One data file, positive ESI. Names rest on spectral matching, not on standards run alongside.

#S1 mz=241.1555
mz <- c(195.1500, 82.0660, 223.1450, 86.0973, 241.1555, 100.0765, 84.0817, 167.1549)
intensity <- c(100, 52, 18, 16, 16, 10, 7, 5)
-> The ion is C12H21N2O3+. Class: Carboxylic acids and derivatives. Retention time: 198 s.
Peaks: 82.0660 C5H8N+; 84.0817 C5H10N+; 86.0973 C5H12N+; 100.0765 C5H10NO+; 167.1549 C10H19N2+ loss of C2H2O3; 195.1500 C11H19N2O+ loss of CH2O2; 223.1450 C12H19N2O2+ loss of H2O; 241.1555 C12H21N2O3+ (precursor)

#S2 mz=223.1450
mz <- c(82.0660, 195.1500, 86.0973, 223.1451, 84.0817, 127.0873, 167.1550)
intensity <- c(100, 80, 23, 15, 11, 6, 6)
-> The ion is C12H19N2O2+. Class: Carboxylic acids and derivatives. Retention time: 199 s.
Peaks: 82.0660 C5H8N+; 84.0817 C5H10N+; 86.0973 C5H12N+; 127.0873 C6H11N2O+ loss of C6H8O; 167.1550 C10H19N2+ loss of C2O2; 195.1500 C11H19N2O+ loss of CO; 223.1451 C12H19N2O2+ (precursor)

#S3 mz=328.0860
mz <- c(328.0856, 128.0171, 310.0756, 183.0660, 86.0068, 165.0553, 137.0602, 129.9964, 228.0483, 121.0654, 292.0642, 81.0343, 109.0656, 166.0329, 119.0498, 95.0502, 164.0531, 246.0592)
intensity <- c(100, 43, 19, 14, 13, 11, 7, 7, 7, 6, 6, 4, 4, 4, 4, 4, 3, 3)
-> C14H18NO6S+; most likely C14H17NO6S as [M+H]+. No structure assigned. Retention time: 200 s.
Peaks: 81.0343 C5H5O+; 86.0068 C3H4NS+; 95.0502 C6H7O+; 109.0656 C7H9O+; 119.0498 C8H7O+; 121.0654 C8H9O+; 128.0171 C5H6NOS+; 129.9964 C4H4NO2S+; 137.0602 C8H9O2+; 164.0531 C9H10NS+; 165.0553 C9H9O3+; 166.0329 C8H8NOS+; 183.0660 C9H11O4+; 228.0483 C13H10NOS+; 246.0592 C13H12NO2S+ loss of CH6O4; 310.0756 C14H16NO5S+ loss of H2O; 328.0856 C14H18NO6S+ (precursor)

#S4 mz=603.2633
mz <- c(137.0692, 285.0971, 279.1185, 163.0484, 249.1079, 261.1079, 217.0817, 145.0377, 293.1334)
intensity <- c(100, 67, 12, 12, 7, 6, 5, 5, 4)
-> Unknown. Retention time: 201 s.

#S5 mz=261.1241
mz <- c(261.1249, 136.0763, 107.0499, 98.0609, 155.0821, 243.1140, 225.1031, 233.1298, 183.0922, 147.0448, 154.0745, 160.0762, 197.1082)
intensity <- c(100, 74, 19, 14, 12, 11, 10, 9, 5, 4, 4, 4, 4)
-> C14H16N2O3, [M+H]+: cyclo(tyrosyl-prolyl) or an isomer (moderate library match). O=C1C(Cc2ccc(O)cc2)N=C(O)C2CCCN12. Belongs to Organic acids and derivatives / Carboxylic acids and derivatives. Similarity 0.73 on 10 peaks. Retention time: 204 s.
Peaks: 98.0609 C5H8NO+; 107.0499 C7H7O+; 136.0763 C8H10NO+; 147.0448 C9H7O2+; 155.0821 C7H11N2O2+; 233.1298 C13H17N2O2+ loss of CO; 261.1249 C14H17N2O3+ (precursor)

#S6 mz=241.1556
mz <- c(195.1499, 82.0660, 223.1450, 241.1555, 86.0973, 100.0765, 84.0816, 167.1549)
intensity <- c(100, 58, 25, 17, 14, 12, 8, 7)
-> The ion is C12H21N2O3+. Class: Carboxylic acids and derivatives. Retention time: 207 s.
Peaks: 82.0660 C5H8N+; 84.0816 C5H10N+; 86.0973 C5H12N+; 100.0765 C5H10NO+; 167.1549 C10H19N2+ loss of C2H2O3; 195.1499 C11H19N2O+ loss of CH2O2; 223.1450 C12H19N2O2+ loss of H2O; 241.1555 C12H21N2O3+ (precursor)

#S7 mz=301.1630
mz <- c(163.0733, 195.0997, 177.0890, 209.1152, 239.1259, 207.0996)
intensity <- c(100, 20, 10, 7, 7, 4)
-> C11H21N6O4+; most likely C11H20N6O4 as [M+H]+. No structure assigned. Retention time: 208 s.
Chance of each structure: COCNc1nc(N(CO)COC)nc(N(CO)COC)n1 as [M+H-H2O]+ (0.18); COCNc1nc(NC(C)=O)nc(N(COC)COC)n1 as [M+H]+ (0.07); COCN(CO)c1nc(NCO)nc(N(COC)COC)n1 as [M+H-H2O]+ (0.06); COCNc1nc(N(C)COC)nc(N(C=O)COC)n1 as [M+H]+ (0.04); none of these (0.65)
Peaks: 163.0733 C6H7N6+; 195.0997 C7H11N6O+; 207.0996 C8H11N6O+ loss of C3H10O3; 209.1152 C8H13N6O+ loss of C3H8O3; 239.1259 C9H15N6O2+ loss of C2H6O2

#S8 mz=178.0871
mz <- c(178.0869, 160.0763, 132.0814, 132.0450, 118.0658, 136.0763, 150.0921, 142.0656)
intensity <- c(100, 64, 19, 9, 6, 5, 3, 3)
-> The ion is C10H12NO2+. Retention time: 209 s.
Peaks: 118.0658 C8H8N+ loss of C2H4O2; 132.0450 C8H6NO+ loss of C2H6O; 132.0814 C9H10N+ loss of CH2O2; 136.0763 C8H10NO+ loss of C2H2O; 142.0656 C10H8N+ loss of 2 H2O; 150.0921 C9H12NO+ loss of CO; 160.0763 C10H10NO+ loss of H2O; 178.0869 C10H12NO2+ (precursor)

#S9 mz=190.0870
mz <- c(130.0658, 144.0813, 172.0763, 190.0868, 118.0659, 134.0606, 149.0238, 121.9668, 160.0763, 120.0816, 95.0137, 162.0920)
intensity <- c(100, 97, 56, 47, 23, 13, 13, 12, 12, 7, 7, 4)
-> C11H12NO2+; most likely C11H11NO2 as [M+H]+. No structure assigned. Class: Indoles and derivatives. Retention time: 211 s.
Chance of each structure for C11H11NO2 [M+H]+: 2-hydroxy-3-(1H-indol-3-yl)propanal, O=CC(O)Cc1c[nH]c2ccccc12 (0.25); 2-hydroxy-3-(1H-indol-2-yl)propanal, O=CC(O)Cc1cc2ccccc2[nH]1 (0.05); none of these (0.70)
Peaks: 95.0137 C5H3O2+ loss of C6H9N; 118.0659 C8H8N+ loss of C3H4O2; 120.0816 C8H10N+ loss of C3H2O2; 130.0658 C9H8N+ loss of C2H4O2; 134.0606 C8H8NO+ loss of C3H4O; 144.0813 C10H10N+ loss of CH2O2; 160.0763 C10H10NO+ loss of CH2O; 162.0920 C10H12NO+ loss of CO; 172.0763 C11H10NO+ loss of H2O; 190.0868 C11H12NO2+ (precursor)

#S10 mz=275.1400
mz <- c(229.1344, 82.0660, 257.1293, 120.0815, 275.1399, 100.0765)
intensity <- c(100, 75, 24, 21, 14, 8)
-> C15H19N2O3+; most likely C15H18N2O3 as [M+H]+. No structure assigned. Class: Carboxylic acids and derivatives. Retention time: 214 s.
Peaks: 82.0660 C5H8N+; 100.0765 C5H10NO+; 120.0815 C8H10N+; 229.1344 C14H17N2O+ loss of CH2O2; 257.1293 C15H17N2O2+ loss of H2O; 275.1399 C15H19N2O3+ (precursor)

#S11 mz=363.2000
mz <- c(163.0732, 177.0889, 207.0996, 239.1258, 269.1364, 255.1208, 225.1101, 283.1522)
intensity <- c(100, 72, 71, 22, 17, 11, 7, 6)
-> C13H27N6O6+; most likely C13H26N6O6 as [M+H]+. No structure assigned. Class: Organonitrogen compounds. Retention time: 214 s.
Chance of each structure for C13H26N6O6 [M+H]+: COCN(CO)c1nc(N(CO)COC)nc(N(COC)COC)n1 (0.46); COCN(COC)c1nc(N(CO)CO)nc(N(COC)COC)n1 (0.23); none of these (0.31)
Peaks: 207.0996 C7H15N2O5+; 225.1101 C7H17N2O6+; 239.1258 C8H19N2O6+; 269.1364 C10H17N6O3+ loss of C3H10O3; 283.1522 C11H19N6O3+ loss of C2H8O3

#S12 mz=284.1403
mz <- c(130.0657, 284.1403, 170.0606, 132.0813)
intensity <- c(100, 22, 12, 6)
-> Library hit: cyclo(L-Trp-L-Pro); C16H17N3O2; [M+H]+; O=C1NC(Cc2c[nH]c3ccccc23)C(=O)N2CCCC12. (Organic acids and derivatives / Carboxylic acids and derivatives). Retention time: 216 s.
Peaks: 130.0657 C9H8N+ indolylmethyl (quinolinium); 132.0813 C9H10N+; 170.0606 C11H8NO+; 284.1403 C16H18N3O2+ (precursor)

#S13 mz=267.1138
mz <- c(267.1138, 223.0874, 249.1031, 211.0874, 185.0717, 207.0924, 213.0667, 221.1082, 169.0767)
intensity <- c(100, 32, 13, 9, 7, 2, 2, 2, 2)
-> The ion is C16H15N2O2+. Retention time: 217 s.
Peaks: 169.0767 C11H9N2+ loss of C5H6O2; 185.0717 C11H9N2O+ loss of C5H6O; 207.0924 C14H11N2+ loss of C2H4O2; 211.0874 C13H11N2O+ loss of C3H4O; 213.0667 C12H9N2O2+ loss of C4H6; 221.1082 C15H13N2+ loss of CH2O2; 223.0874 C14H11N2O+ loss of C2H4O; 249.1031 C16H13N2O+ loss of H2O; 267.1138 C16H15N2O2+ (precursor)

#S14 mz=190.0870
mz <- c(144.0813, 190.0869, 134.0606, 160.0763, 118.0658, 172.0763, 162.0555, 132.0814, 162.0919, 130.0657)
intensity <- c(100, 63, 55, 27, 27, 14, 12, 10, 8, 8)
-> The ion is C11H12NO2+. Retention time: 221 s.
Peaks: 118.0658 C8H8N+ loss of C3H4O2; 130.0657 C9H8N+ loss of C2H4O2; 132.0814 C9H10N+ loss of C2H2O2; 134.0606 C8H8NO+ loss of C3H4O; 144.0813 C10H10N+ loss of CH2O2; 160.0763 C10H10NO+ loss of CH2O; 162.0555 C9H8NO2+ loss of C2H4; 162.0919 C10H12NO+ loss of CO; 172.0763 C11H10NO+ loss of H2O; 190.0869 C11H12NO2+ (precursor)

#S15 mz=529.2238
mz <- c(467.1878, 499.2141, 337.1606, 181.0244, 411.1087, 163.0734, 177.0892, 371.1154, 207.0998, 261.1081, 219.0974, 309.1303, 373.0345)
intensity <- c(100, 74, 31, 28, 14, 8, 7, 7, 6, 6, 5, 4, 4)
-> No annotation. Retention time: 224 s.

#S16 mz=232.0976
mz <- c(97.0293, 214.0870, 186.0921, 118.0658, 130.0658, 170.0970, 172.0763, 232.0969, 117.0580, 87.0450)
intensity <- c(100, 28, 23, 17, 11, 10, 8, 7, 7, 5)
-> C13H14NO3+; most likely C13H13NO3 as [M+H]+. No structure assigned. Retention time: 225 s.
Peaks: 87.0450 C4H7O2+; 97.0293 C5H5O2+; 118.0658 C8H8N+; 130.0658 C9H8N+; 170.0970 C12H12N+ loss of CH2O3; 172.0763 C11H10NO+ loss of C2H4O2; 186.0921 C12H12NO+ loss of CH2O2; 214.0870 C13H12NO2+ loss of H2O; 232.0969 C13H14NO3+ (precursor)

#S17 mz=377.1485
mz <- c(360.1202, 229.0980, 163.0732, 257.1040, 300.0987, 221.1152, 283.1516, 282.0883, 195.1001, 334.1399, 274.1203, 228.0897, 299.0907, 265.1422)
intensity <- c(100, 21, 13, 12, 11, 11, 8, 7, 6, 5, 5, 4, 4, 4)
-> The ion is C17H21N4O6+. Retention time: 226 s.
Peaks: 163.0732 C5H11N2O4+; 229.0980 C13H13N2O2+; 274.1203 C14H16N3O3+; 282.0883 C15H12N3O3+ loss of C2H9NO3; 300.0987 C15H14N3O4+ loss of C2H7NO2; 360.1202 C17H18N3O6+ loss of NH3

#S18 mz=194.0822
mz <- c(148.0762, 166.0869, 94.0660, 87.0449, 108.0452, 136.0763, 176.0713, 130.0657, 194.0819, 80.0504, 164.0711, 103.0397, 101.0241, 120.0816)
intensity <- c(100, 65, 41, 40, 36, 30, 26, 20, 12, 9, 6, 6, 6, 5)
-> The ion is C10H12NO3+. Retention time: 226 s.
Peaks: 80.0504 C5H6N+; 87.0449 C4H7O2+; 94.0660 C6H8N+; 101.0241 C4H5O3+ loss of C6H7N; 103.0397 C4H7O3+ loss of C6H5N; 108.0452 C6H6NO+ loss of C4H6O2; 120.0816 C8H10N+ loss of C2H2O3; 130.0657 C9H8N+ loss of CH2O2 + H2O; 136.0763 C8H10NO+ loss of C2H2O2; 148.0762 C9H10NO+ loss of CH2O2; 164.0711 C9H10NO2+ loss of CH2O; 166.0869 C9H12NO2+ loss of CO; 176.0713 C10H10NO2+ loss of H2O; 194.0819 C10H12NO3+ (precursor)

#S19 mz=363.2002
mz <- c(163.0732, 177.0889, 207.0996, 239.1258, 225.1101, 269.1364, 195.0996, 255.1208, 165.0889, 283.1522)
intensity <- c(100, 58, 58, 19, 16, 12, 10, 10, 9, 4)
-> C13H27N6O6+; most likely C13H26N6O6 as [M+H]+. No structure assigned. Class: Organonitrogen compounds. Retention time: 230 s.
Chance of each structure for C13H26N6O6 [M+H]+: COCN(CO)c1nc(N(CO)COC)nc(N(COC)COC)n1 (0.46); COCN(COC)c1nc(N(CO)CO)nc(N(COC)COC)n1 (0.23); none of these (0.31)
Peaks: 207.0996 C7H15N2O5+; 225.1101 C7H17N2O6+; 239.1258 C8H19N2O6+; 269.1364 C10H17N6O3+ loss of C3H10O3; 283.1522 C11H19N6O3+ loss of C2H8O3

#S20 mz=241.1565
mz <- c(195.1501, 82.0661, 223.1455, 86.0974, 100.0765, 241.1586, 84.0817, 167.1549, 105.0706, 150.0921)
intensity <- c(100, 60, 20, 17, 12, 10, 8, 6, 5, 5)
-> The ion is C12H21N2O3+. Class: Carboxylic acids and derivatives. Retention time: 235 s.
Peaks: 82.0661 C5H8N+; 84.0817 C5H10N+; 86.0974 C5H12N+; 100.0765 C5H10NO+; 105.0706 C8H9+; 150.0921 C9H12NO+ loss of C3H9NO2; 167.1549 C10H19N2+ loss of C2H2O3; 195.1501 C11H19N2O+ loss of CH2O2; 223.1455 C12H19N2O2+ loss of H2O; 241.1586 C12H21N2O3+ (precursor)

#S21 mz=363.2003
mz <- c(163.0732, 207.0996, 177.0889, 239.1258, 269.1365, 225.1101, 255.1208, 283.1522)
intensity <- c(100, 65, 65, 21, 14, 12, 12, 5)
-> C13H27N6O6+; most likely C13H26N6O6 as [M+H]+. No structure assigned. Class: Organonitrogen compounds. Retention time: 238 s.
Chance of each structure for C13H26N6O6 [M+H]+: COCN(CO)c1nc(N(CO)COC)nc(N(COC)COC)n1 (0.46); COCN(COC)c1nc(N(CO)CO)nc(N(COC)COC)n1 (0.23); none of these (0.31)
Peaks: 207.0996 C7H15N2O5+; 225.1101 C7H17N2O6+; 239.1258 C8H19N2O6+; 269.1365 C10H17N6O3+ loss of C3H10O3; 283.1522 C11H19N6O3+ loss of C2H8O3

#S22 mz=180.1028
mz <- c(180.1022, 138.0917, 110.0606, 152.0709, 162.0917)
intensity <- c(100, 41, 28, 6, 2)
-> Neutral formula C10H13NO2 ([M+H]+); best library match phenacetin, SMILES CCOc1ccc(NC(C)=O)cc1. The isomer propham (CC(C)OC(=O)Nc1ccccc1) fits about as well. (Benzenoids / Benzene and substituted derivatives). Retention time: 239 s.
Peaks: 110.0606 C6H8NO+ loss of C4H6O; 138.0917 C8H12NO+ loss of C2H2O; 152.0709 C8H10NO2+ loss of C2H4; 162.0917 C10H12NO+ loss of H2O; 180.1022 C10H14NO2+ (precursor)

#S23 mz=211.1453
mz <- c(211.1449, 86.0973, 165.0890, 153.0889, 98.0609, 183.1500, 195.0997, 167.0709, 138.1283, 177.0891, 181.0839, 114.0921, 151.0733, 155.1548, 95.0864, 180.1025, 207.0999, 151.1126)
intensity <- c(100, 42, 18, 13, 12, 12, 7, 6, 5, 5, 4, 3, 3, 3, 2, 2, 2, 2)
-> The ion is C11H19N2O2+. Class: Carboxylic acids and derivatives. Retention time: 240 s.
Peaks: 86.0973 C5H12N+; 95.0864 C7H11+; 98.0609 C5H8NO+; 114.0921 C6H12NO+ loss of C5H7NO; 138.1283 C9H16N+ loss of C2H3NO2; 151.1126 C10H15O+ loss of CH4N2O; 155.1548 C9H19N2+ loss of C2O2; 180.1025 C10H14NO2+ loss of CH5N; 183.1500 C10H19N2O+ loss of CO; 211.1449 C11H19N2O2+ (precursor)

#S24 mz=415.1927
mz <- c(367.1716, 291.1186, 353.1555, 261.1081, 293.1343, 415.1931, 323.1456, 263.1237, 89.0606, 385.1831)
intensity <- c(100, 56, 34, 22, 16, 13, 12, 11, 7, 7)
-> Unassigned. Retention time: 241 s.

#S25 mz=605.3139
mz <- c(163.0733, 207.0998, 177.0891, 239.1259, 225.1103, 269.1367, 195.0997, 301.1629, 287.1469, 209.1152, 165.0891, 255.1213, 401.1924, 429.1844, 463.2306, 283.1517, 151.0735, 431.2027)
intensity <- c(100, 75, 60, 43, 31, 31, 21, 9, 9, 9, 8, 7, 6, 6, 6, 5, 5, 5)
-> No confident match or formula. Retention time: 244 s.

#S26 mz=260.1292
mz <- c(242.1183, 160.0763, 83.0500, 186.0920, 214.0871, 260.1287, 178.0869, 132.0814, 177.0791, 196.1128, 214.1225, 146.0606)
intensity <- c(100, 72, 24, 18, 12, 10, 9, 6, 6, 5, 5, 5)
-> C15H18NO3+; most likely C15H17NO3 as [M+H]+. No structure assigned. Class: Indoles and derivatives. Retention time: 245 s.
Peaks: 83.0500 C5H7O+; 132.0814 C9H10N+; 146.0606 C9H8NO+; 160.0763 C10H10NO+; 178.0869 C10H12NO2+ loss of C5H6O; 186.0920 C12H12NO+ loss of C3H6O2; 196.1128 C14H14N+ loss of CH2O2 + H2O; 214.0871 C13H12NO2+ loss of C2H6O; 242.1183 C15H16NO2+ loss of H2O; 260.1287 C15H18NO3+ (precursor)

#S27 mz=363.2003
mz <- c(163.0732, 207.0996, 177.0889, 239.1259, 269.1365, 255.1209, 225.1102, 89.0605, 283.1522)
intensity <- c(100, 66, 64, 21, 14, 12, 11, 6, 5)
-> C13H27N6O6+; most likely C13H26N6O6 as [M+H]+. No structure assigned. Class: Organonitrogen compounds. Retention time: 246 s.
Chance of each structure for C13H26N6O6 [M+H]+: COCN(CO)c1nc(N(CO)COC)nc(N(COC)COC)n1 (0.46); COCN(COC)c1nc(N(CO)CO)nc(N(COC)COC)n1 (0.23); none of these (0.31)
Peaks: 89.0605 C4H9O2+; 207.0996 C7H15N2O5+; 225.1102 C7H17N2O6+; 239.1259 C8H19N2O6+; 269.1365 C10H17N6O3+ loss of C3H10O3; 283.1522 C11H19N6O3+ loss of C2H8O3

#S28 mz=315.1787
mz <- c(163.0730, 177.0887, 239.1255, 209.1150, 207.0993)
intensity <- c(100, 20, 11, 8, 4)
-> The ion is C12H23N6O4+. This ion alone may not settle the call. Retention time: 246 s.
Peaks: 177.0887 C6H13N2O4+; 209.1150 C8H13N6O+; 239.1255 C9H15N6O2+ loss of C3H8O2

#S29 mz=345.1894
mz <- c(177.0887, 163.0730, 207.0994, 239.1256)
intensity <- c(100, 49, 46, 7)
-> The ion is C13H25N6O5+. This ion alone may not settle the call. Retention time: 250 s.
Peaks: 207.0994 C7H15N2O5+; 239.1256 C9H15N6O2+

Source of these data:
Organism: Epicoccum nigrum
MS platform: Q Exactive
Preparation in this study: Crude extracts of 1 L cultures grown for 1 week; analysed on a Q Exactive mass spectrometer.
This injection: strain: cf0051; setting: dark; time: 1 week; material: crude extract of culture
Project: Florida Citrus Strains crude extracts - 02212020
Tags: citrus
MassIVE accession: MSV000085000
